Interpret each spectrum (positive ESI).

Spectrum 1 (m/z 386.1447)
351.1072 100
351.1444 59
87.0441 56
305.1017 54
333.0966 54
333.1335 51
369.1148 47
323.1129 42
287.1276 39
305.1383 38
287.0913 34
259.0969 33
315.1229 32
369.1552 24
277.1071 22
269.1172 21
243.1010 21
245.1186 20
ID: C17H24NO9+; most likely C17H20O9 as [M+NH4]+. No structure assigned. RT 3.5 min.
Assigned peaks: 87.0441: C4H7O2+; 243.1010: C15H15O3+; 259.0969: C15H15O4+; 277.1071: C15H17O5+; 287.0913: C16H15O5+; 305.1017: C16H17O6+; 323.1129: C16H19O7+; 333.0966: C17H17O7+; 351.1072: C17H19O8+

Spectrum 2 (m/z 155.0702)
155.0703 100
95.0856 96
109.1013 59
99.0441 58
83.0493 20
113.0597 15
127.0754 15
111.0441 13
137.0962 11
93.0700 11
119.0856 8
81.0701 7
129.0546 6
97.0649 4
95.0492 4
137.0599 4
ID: Ion formula C8H11O3+; adduct and structure open. RT 3.6 min.
Assigned peaks: 81.0701: C6H9+; 83.0493: C5H7O+; 93.0700: C7H9+; 95.0492: C6H7O+; 97.0649: C6H9O+; 99.0441: C5H7O2+; 111.0441: C6H7O2+; 113.0597: C6H9O2+; 127.0754: C7H11O2+; 129.0546: C6H9O3+; 137.0599: C8H9O2+; 155.0703: C8H11O3+ (precursor)

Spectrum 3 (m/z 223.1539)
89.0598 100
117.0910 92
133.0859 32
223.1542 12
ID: Ion formula C10H23O5+; adduct and structure open. Likely class: Organooxygen compounds. RT 3.6 min.
Assigned peaks: 89.0598: C4H9O2+; 117.0910: C6H13O2+; 133.0859: C6H13O3+; 223.1542: C10H23O5+ (precursor)

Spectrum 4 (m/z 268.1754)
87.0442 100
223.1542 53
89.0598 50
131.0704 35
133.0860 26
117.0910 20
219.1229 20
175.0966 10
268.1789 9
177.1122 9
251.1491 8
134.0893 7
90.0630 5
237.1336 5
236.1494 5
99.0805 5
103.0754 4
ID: C11H26NO6+; most likely C11H22O6 as [M+NH4]+. No structure assigned. RT 3.6 min.
Assigned peaks: 87.0442: C4H7O2+; 89.0598: C4H9O2+; 99.0805: C6H11O+; 103.0754: C5H11O2+; 117.0910: C6H13O2+; 131.0704: C6H11O3+; 133.0860: C6H13O3+; 175.0966: C8H15O4+; 177.1122: C8H17O4+; 219.1229: C10H19O5+; 223.1542: C10H23O5+; 236.1494: C10H22NO5+; 237.1336: C10H21O6+; 251.1491: C11H23O6+; 268.1789: C11H26NO6+ (precursor)

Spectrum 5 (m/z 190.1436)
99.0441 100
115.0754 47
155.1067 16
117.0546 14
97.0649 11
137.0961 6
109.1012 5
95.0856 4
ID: Ion formula C9H20NO3+; adduct and structure open. RT 3.6 min.
Assigned peaks: 95.0856: C7H11+; 97.0649: C6H9O+; 99.0441: C5H7O2+; 109.1012: C8H13+; 115.0754: C6H11O2+; 117.0546: C5H9O3+; 137.0961: C9H13O+; 155.1067: C9H15O2+

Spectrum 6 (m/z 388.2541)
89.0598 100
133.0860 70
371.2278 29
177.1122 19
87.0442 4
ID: C16H34O9, seen as [M+NH4]+; assigned to Octaethylene glycol, OCCOCCOCCOCCOCCOCCOCCOCCO. RT 3.7 min.
Assigned peaks: 87.0442: C4H7O2+; 89.0598: C4H9O2+ (piece *CCOCCO); 133.0860: C6H13O3+ (piece *CCOCCOCCO); 177.1122: C8H17O4+ (piece *CCOCCOCCOCCO); 371.2278: C16H35O9+
Ranked candidates for C16H34O9 [M+NH4]+: 91% Octaethylene glycol, OCCOCCOCCOCCOCCOCCOCCOCCO; 9% something else

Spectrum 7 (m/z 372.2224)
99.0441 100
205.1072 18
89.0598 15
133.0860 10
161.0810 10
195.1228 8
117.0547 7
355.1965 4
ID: C15H34NO9+; most likely C15H30O9 as [M+NH4]+. No structure assigned. RT 3.7 min.
Assigned peaks: 89.0598: C4H9O2+; 99.0441: C5H7O2+; 117.0547: C5H9O3+; 133.0860: C6H13O3+; 161.0810: C7H13O4+; 195.1228: C8H19O5+; 355.1965: C15H31O9+

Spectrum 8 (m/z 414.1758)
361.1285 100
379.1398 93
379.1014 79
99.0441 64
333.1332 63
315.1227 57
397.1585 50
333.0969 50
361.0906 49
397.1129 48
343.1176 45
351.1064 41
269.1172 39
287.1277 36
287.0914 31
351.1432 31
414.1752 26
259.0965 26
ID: C19H28NO9+; most likely C19H24O9 as [M+NH4]+. No structure assigned. RT 3.7 min.
Assigned peaks: 99.0441: C5H7O2+; 269.1172: C17H17O3+; 287.0914: C16H15O5+; 287.1277: C17H19O4+; 315.1227: C18H19O5+; 333.0969: C17H17O7+; 333.1332: C18H21O6+; 343.1176: C19H19O6+; 351.1432: C18H23O7+; 361.1285: C19H21O7+; 379.1398: C19H23O8+; 414.1752: C19H28NO9+ (precursor)

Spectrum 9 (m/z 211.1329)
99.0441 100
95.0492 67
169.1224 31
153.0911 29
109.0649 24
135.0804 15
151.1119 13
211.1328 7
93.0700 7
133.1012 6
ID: Ion formula C12H19O3+; adduct and structure open. RT 3.7 min.
Assigned peaks: 93.0700: C7H9+; 95.0492: C6H7O+; 99.0441: C5H7O2+; 109.0649: C7H9O+; 133.1012: C10H13+; 135.0804: C9H11O+; 151.1119: C10H15O+; 153.0911: C9H13O2+; 169.1224: C10H17O2+; 211.1328: C12H19O3+ (precursor)

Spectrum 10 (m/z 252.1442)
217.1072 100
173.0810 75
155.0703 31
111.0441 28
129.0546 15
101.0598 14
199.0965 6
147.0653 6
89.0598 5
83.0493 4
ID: Ion formula C10H22NO6+; adduct and structure open. RT 3.7 min.
Assigned peaks: 83.0493: C5H7O+; 89.0598: C4H9O2+; 101.0598: C5H9O2+; 111.0441: C6H7O2+; 129.0546: C6H9O3+; 147.0653: C6H11O4+; 155.0703: C8H11O3+; 173.0810: C8H13O4+; 199.0965: C10H15O4+; 217.1072: C10H17O5+

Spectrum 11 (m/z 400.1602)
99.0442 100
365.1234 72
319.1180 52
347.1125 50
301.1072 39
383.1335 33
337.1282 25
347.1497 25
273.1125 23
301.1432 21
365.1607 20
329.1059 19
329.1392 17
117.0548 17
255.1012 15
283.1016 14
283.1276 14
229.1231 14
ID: C18H26NO9+; most likely C18H22O9 as [M+NH4]+. No structure assigned. RT 3.7 min.
Assigned peaks: 99.0442: C5H7O2+; 117.0548: C5H9O3+; 229.1231: C15H17O2+; 255.1012: C16H15O3+; 273.1125: C16H17O4+; 301.1072: C17H17O5+; 319.1180: C17H19O6+; 337.1282: C17H21O7+; 347.1125: C18H19O7+; 365.1234: C18H21O8+; 383.1335: C18H23O9+

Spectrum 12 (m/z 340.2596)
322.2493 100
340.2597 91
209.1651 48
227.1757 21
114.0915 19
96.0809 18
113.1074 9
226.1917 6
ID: Ion formula C18H34N3O3+; adduct and structure open. Likely class: Lactams. RT 3.8 min.
Assigned peaks: 96.0809: C6H10N+; 113.1074: C6H13N2+; 114.0915: C6H12NO+; 209.1651: C12H21N2O+; 226.1917: C12H24N3O+; 227.1757: C12H23N2O2+; 322.2493: C18H32N3O2+; 340.2597: C18H34N3O3+ (precursor)

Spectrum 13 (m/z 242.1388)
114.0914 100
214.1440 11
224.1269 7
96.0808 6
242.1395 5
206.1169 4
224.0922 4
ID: Ion formula C12H20NO4+; adduct and structure open. RT 3.8 min.
Assigned peaks: 96.0808: C6H10N+; 114.0914: C6H12NO+; 206.1169: C12H16NO2+; 214.1440: C11H20NO3+; 242.1395: C12H20NO4+ (precursor)
Ranked candidates: 18% 6-(5-carboxypentylamino)-6-oxohexanoic acid, O=C(O)CCCCCNC(=O)CCCCC(=O)O as [M+H-H2O]+; 5% 6-(2,7-dioxoazepan-1-yl)hexanoic acid, O=C(O)CCCCCN1C(=O)CCCCC1=O as [M+H]+; 77% something else

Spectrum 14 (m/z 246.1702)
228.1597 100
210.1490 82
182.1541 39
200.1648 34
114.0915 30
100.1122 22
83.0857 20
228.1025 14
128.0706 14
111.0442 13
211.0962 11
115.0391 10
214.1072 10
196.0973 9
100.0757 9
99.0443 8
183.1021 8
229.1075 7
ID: Ion formula C12H24NO4+; adduct and structure open. RT 3.8 min.
Assigned peaks: 83.0857: C6H11+; 99.0443: C5H7O2+; 100.0757: C5H10NO+; 100.1122: C6H14N+; 111.0442: C6H7O2+; 114.0915: C6H12NO+; 115.0391: C5H7O3+; 128.0706: C6H10NO2+; 182.1541: C11H20NO+; 183.1021: C10H15O3+; 200.1648: C11H22NO2+; 210.1490: C12H20NO2+; 228.1597: C12H22NO3+

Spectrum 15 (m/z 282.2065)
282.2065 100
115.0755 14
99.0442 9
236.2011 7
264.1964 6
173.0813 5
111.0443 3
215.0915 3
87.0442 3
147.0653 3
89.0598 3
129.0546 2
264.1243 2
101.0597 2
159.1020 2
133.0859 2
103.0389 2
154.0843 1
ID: Ion formula C16H28NO3+; adduct and structure open. RT 3.8 min.
Assigned peaks: 87.0442: C4H7O2+; 99.0442: C5H7O2+; 101.0597: C5H9O2+; 103.0389: C4H7O3+; 111.0443: C6H7O2+; 115.0755: C6H11O2+; 129.0546: C6H9O3+; 159.1020: C8H15O3+; 236.2011: C15H26NO+; 264.1964: C16H26NO2+; 282.2065: C16H28NO3+ (precursor)

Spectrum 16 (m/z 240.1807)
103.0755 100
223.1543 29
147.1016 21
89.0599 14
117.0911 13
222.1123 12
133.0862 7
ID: C10H22O5, seen as [M+NH4]+; assigned to Tetraglyme, COCCOCCOCCOCCOC. RT 3.8 min.
Assigned peaks: 89.0599: C4H9O2+ (piece *COCCOC); 103.0755: C5H11O2+ (piece *CCOCCOC); 117.0911: C6H13O2+; 147.1016: C7H15O3+ (piece *CCOCCOCCOC); 223.1543: C10H23O5+
Ranked candidates for C10H22O5 [M+NH4]+: 93% Tetraglyme, COCCOCCOCCOCCOC; 7% something else

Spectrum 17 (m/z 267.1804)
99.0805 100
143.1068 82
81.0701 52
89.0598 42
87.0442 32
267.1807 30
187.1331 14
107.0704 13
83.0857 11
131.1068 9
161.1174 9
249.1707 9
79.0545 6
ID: C12H27O6+; most likely C12H26O6 as [M+H]+. No structure assigned. RT 3.8 min.
Assigned peaks: 79.0545: C6H7+; 81.0701: C6H9+; 83.0857: C6H11+; 87.0442: C4H7O2+; 89.0598: C4H9O2+; 99.0805: C6H11O+; 107.0704: C4H11O3+; 131.1068: C7H15O2+; 143.1068: C8H15O2+; 161.1174: C8H17O3+; 187.1331: C10H19O3+; 249.1707: C12H25O5+; 267.1807: C12H27O6+ (precursor)
Ranked candidates for C12H26O6 [M+H]+: 9% CCC(CO)(COCCO)COCCOCCO (in silico); 3% 2-[2,2-bis(2-hydroxyethoxymethyl)butoxy]ethanol, CCC(COCCO)(COCCO)COCCO; 88% something else

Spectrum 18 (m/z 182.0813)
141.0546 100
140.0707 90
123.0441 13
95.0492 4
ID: Ion formula C9H12NO3+; adduct and structure open. RT 3.9 min.
Assigned peaks: 95.0492: C6H7O+; 123.0441: C7H7O2+; 140.0707: C7H10NO2+; 141.0546: C7H9O3+

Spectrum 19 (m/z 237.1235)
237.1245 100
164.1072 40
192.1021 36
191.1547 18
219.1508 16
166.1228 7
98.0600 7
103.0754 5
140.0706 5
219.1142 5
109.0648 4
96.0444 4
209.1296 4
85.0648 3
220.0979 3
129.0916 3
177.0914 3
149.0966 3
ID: Ion formula C12H17N2O3+; adduct and structure open. RT 3.9 min.
Assigned peaks: 85.0648: C5H9O+; 96.0444: C5H6NO+; 98.0600: C5H8NO+; 103.0754: C5H11O2+; 109.0648: C7H9O+; 129.0916: C7H13O2+; 140.0706: C7H10NO2+; 149.0966: C10H13O+; 164.1072: C10H14NO+; 166.1228: C10H16NO+; 177.0914: C11H13O2+; 192.1021: C11H14NO2+; 209.1296: C11H17N2O2+; 220.0979: C12H14NO3+; 237.1245: C12H17N2O3+ (precursor)

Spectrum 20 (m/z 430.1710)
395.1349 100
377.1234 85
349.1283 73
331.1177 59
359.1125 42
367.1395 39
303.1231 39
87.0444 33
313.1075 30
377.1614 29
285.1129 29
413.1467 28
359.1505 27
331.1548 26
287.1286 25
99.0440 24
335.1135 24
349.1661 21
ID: C19H28NO10+; most likely C19H24O10 as [M+NH4]+. No structure assigned. RT 3.9 min.
Assigned peaks: 87.0444: C4H7O2+; 99.0440: C5H7O2+; 285.1129: C17H17O4+; 287.1286: C17H19O4+; 303.1231: C17H19O5+; 313.1075: C18H17O5+; 331.1177: C18H19O6+; 335.1135: C17H19O7+; 349.1283: C18H21O7+; 359.1125: C19H19O7+; 367.1395: C18H23O8+; 377.1234: C19H21O8+; 395.1349: C19H23O9+

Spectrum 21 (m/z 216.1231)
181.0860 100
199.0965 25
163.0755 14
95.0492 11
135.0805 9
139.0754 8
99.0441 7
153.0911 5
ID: Ion formula C10H18NO4+; adduct and structure open. RT 3.9 min.
Assigned peaks: 95.0492: C6H7O+; 99.0441: C5H7O2+; 135.0805: C9H11O+; 139.0754: C8H11O2+; 153.0911: C9H13O2+; 163.0755: C10H11O2+; 181.0860: C10H13O3+; 199.0965: C10H15O4+

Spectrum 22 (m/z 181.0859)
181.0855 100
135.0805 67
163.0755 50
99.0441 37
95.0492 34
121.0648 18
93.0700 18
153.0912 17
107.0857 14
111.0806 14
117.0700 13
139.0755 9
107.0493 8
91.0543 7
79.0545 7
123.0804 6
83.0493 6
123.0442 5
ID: Ion formula C10H13O3+; adduct and structure open. Possibly formed in the source. RT 3.9 min.
Assigned peaks: 79.0545: C6H7+; 83.0493: C5H7O+; 91.0543: C7H7+; 93.0700: C7H9+; 95.0492: C6H7O+; 99.0441: C5H7O2+; 107.0493: C7H7O+; 107.0857: C8H11+; 111.0806: C7H11O+; 117.0700: C9H9+; 121.0648: C8H9O+; 123.0442: C7H7O2+; 123.0804: C8H11O+; 135.0805: C9H11O+; 139.0755: C8H11O2+; 153.0912: C9H13O2+; 163.0755: C10H11O2+; 181.0855: C10H13O3+ (precursor)

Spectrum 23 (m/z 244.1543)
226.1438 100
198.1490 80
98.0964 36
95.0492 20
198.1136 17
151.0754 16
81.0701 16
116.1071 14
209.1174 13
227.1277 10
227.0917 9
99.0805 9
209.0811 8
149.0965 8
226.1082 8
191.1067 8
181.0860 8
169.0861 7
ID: Ion formula C12H22NO4+; adduct and structure open. RT 3.9 min.
Assigned peaks: 81.0701: C6H9+; 95.0492: C6H7O+; 98.0964: C6H12N+; 99.0805: C6H11O+; 116.1071: C6H14NO+; 149.0965: C10H13O+; 151.0754: C9H11O2+; 169.0861: C9H13O3+; 181.0860: C10H13O3+; 191.1067: C12H15O2+; 198.1136: C10H16NO3+; 198.1490: C11H20NO2+; 209.1174: C12H17O3+; 226.1438: C12H20NO3+; 227.1277: C12H19O4+

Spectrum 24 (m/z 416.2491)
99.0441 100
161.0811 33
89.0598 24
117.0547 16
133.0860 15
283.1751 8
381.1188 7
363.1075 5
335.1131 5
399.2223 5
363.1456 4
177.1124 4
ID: C17H38NO10+; most likely C17H34O10 as [M+NH4]+. No structure assigned. RT 3.9 min.
Assigned peaks: 89.0598: C4H9O2+; 99.0441: C5H7O2+; 117.0547: C5H9O3+; 133.0860: C6H13O3+; 161.0811: C7H13O4+; 177.1124: C8H17O4+; 283.1751: C12H27O7+; 399.2223: C17H35O10+

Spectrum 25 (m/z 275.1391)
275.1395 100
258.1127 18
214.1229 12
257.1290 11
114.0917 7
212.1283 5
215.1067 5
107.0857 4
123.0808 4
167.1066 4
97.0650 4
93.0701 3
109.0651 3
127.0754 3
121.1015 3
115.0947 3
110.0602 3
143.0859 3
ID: Ion formula C15H19N2O3+; adduct and structure open. RT 3.9 min.
Assigned peaks: 93.0701: C7H9+; 97.0650: C6H9O+; 107.0857: C8H11+; 109.0651: C7H9O+; 110.0602: C6H8NO+; 114.0917: C6H12NO+; 121.1015: C9H13+; 123.0808: C8H11O+; 127.0754: C7H11O2+; 143.0859: C11H11+; 167.1066: C10H15O2+; 214.1229: C14H16NO+; 215.1067: C14H15O2+; 257.1290: C15H17N2O2+; 258.1127: C15H16NO3+; 275.1395: C15H19N2O3+ (precursor)

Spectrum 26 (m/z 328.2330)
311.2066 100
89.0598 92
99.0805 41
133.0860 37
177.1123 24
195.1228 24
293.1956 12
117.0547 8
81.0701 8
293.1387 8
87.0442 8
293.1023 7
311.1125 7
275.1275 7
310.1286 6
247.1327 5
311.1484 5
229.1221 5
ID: C14H34NO7+; most likely C14H30O7 as [M+NH4]+. No structure assigned. RT 3.9 min.
Assigned peaks: 81.0701: C6H9+; 87.0442: C4H7O2+; 89.0598: C4H9O2+; 99.0805: C6H11O+; 117.0547: C5H9O3+; 133.0860: C6H13O3+; 177.1123: C8H17O4+; 195.1228: C8H19O5+; 293.1956: C14H29O6+; 311.2066: C14H31O7+
Ranked candidates for C14H30O7 [M+NH4]+: 30% CCC(CO)(CO)COCCOCCOCCOCCO; 3% CC(O)COC(C)COCCOCCOCCOCCO (in silico); 3% CCCOCC(O)COCCOCCOCCOCCO (in silico); 64% something else

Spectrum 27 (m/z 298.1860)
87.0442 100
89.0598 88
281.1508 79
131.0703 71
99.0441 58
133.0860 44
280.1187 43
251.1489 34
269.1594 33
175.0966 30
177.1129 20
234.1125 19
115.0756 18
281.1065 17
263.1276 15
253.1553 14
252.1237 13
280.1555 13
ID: C12H28NO7+; most likely C12H24O7 as [M+NH4]+. No structure assigned. RT 3.9 min.
Assigned peaks: 87.0442: C4H7O2+; 89.0598: C4H9O2+; 99.0441: C5H7O2+; 115.0756: C6H11O2+; 131.0703: C6H11O3+; 133.0860: C6H13O3+; 177.1129: C8H17O4+; 251.1489: C11H23O6+; 269.1594: C11H25O7+

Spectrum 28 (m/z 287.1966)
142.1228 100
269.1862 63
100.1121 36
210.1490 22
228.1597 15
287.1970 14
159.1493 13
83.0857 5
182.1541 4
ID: C14H27N2O4+; most likely C14H26N2O4 as [M+H]+. No structure assigned. RT 4.0 min.
Assigned peaks: 83.0857: C6H11+; 100.1121: C6H14N+; 142.1228: C8H16NO+; 159.1493: C8H19N2O+; 182.1541: C11H20NO+; 210.1490: C12H20NO2+; 228.1597: C12H22NO3+; 269.1862: C14H25N2O3+; 287.1970: C14H27N2O4+ (precursor)
Ranked candidates for C14H26N2O4 [M+H]+: 17% CC(=O)NCCCCCCNC(=O)CCCCC(=O)O (in silico); 83% something else

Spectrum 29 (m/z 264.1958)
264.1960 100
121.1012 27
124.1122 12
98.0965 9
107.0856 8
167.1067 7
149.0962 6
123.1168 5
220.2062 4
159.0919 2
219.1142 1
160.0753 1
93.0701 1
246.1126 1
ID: Ion formula C16H26NO2+; adduct and structure open. RT 4.0 min.
Assigned peaks: 93.0701: C7H9+; 98.0965: C6H12N+; 107.0856: C8H11+; 121.1012: C9H13+; 123.1168: C9H15+; 124.1122: C8H14N+; 149.0962: C10H13O+; 167.1067: C10H15O2+; 220.2062: C15H26N+; 264.1960: C16H26NO2+ (precursor)

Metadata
Source given for the study: environmental samples
Instrument: Q Exactive
Run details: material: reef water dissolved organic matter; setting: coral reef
Data set: Moorea2021 Diel PearlJam Recharge
Accession: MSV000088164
